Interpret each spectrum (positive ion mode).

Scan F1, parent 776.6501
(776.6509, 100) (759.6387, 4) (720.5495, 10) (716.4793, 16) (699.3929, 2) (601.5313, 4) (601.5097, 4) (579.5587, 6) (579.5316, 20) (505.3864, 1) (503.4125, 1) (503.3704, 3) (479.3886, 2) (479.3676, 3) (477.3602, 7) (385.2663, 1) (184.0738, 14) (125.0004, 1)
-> Lipid: PC O-36:0 (C44H90NO7P, [M+H]+). Only the total of carbons and double bonds is known. It comes off at 479 s.
Peak assignments: 776.6509 = C44H91NO7P+ (precursor) | 601.5313 = C36H74O4P+ | 479.3886 = C26H56O5P+ | 184.0738 = C5H15NO4P+ | 125.0004 = C2H6O4P+

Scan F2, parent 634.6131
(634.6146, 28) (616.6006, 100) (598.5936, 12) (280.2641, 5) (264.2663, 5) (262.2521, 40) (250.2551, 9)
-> C41H80NO3+; most likely C41H79NO3 as [M+H]+. No structure assigned. Confidence 0.99. It comes off at 496 s.
Peak assignments: 634.6146 = C41H80NO3+ (precursor) | 616.6006 = C41H78NO2+ (loss of H2O) | 598.5936 = C41H76NO+ (loss of 2 H2O) | 280.2641 = C18H34NO+ | 262.2521 = C18H32N+ | 250.2551 = C17H32N+

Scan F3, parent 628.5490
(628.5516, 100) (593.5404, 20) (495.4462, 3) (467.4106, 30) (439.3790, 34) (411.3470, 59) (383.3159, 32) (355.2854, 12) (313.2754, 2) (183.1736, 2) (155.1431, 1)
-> Composition C37H74NO6+; not identified further. Confidence 1.00. It comes off at 494 s.
Peak assignments: 628.5516 = C37H74NO6+ (precursor) | 467.4106 = C29H55O4+ | 439.3790 = C27H51O4+ | 411.3470 = C25H47O4+ | 383.3159 = C23H43O4+ | 355.2854 = C21H39O4+

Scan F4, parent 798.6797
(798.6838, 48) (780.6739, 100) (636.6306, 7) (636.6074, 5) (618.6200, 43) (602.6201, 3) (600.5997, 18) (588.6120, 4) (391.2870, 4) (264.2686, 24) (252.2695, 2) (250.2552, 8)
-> C47H92NO8+; most likely C47H91NO8 as [M+H]+. No structure assigned. Class: Sphingolipids. Confidence 1.00. It comes off at 488 s.
Peak assignments: 798.6838 = C47H92NO8+ (precursor) | 780.6739 = C47H90NO7+ (loss of H2O) | 636.6306 = C41H82NO3+ | 636.6074 = C44H78NO+ | 618.6200 = C41H80NO2+ | 264.2686 = C18H34N+ | 250.2552 = C17H32N+

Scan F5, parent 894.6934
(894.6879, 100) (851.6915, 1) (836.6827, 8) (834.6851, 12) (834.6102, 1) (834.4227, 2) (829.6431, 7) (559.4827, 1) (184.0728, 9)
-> Level 3: PC 44:4 | C52H96NO8P | [M+H]+. It comes off at 502 s.
Peak assignments: 894.6879 = C52H97NO8P+ (precursor) | 851.6915 = C51H96O7P+ (loss of HNCO) | 184.0728 = C5H15NO4P+

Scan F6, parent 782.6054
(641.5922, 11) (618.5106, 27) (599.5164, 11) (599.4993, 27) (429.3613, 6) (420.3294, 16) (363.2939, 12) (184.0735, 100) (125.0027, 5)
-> Tentative composition C45H85NO7P+. Class: Glycerophospholipids. Confidence 0.72. It comes off at 479 s.
Peak assignments: 641.5922 = C43H77O3+ | 420.3294 = C29H42NO+ | 363.2939 = C26H37N+• | 184.0735 = C5H15NO4P+

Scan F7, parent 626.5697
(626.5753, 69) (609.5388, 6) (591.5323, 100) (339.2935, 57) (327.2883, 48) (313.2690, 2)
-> Composition C38H76NO5+; not identified further. Class: Glycerolipids. Confidence 1.00. It comes off at 485 s.
Peak assignments: 626.5753 = C38H76NO5+ (precursor) | 591.5323 = C38H71O4+ (loss of H2O + NH3) | 339.2935 = C24H37N+• | 327.2883 = C20H39O3+

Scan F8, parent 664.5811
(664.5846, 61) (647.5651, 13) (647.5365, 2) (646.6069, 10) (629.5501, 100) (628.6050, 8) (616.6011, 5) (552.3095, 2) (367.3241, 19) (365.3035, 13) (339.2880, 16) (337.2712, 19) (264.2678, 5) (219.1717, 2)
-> C41H78NO5+; most likely C41H74O5 as [M+NH4]+. No structure assigned. Class: Glycerolipids. Confidence 0.99. It comes off at 488 s.
Peak assignments: 664.5846 = C41H78NO5+ (precursor) | 647.5651 = C41H75O5+ (loss of NH3) | 629.5501 = C41H73O4+ (loss of H2O + NH3) | 367.3241 = C23H43O3+ | 365.3035 = C23H41O3+ | 339.2880 = C21H39O3+ | 264.2678 = C18H34N+

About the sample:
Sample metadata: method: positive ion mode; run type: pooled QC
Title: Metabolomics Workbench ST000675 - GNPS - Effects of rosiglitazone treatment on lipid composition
Tags: Metabolomics Workbench, ST000675, MS analysis
MassIVE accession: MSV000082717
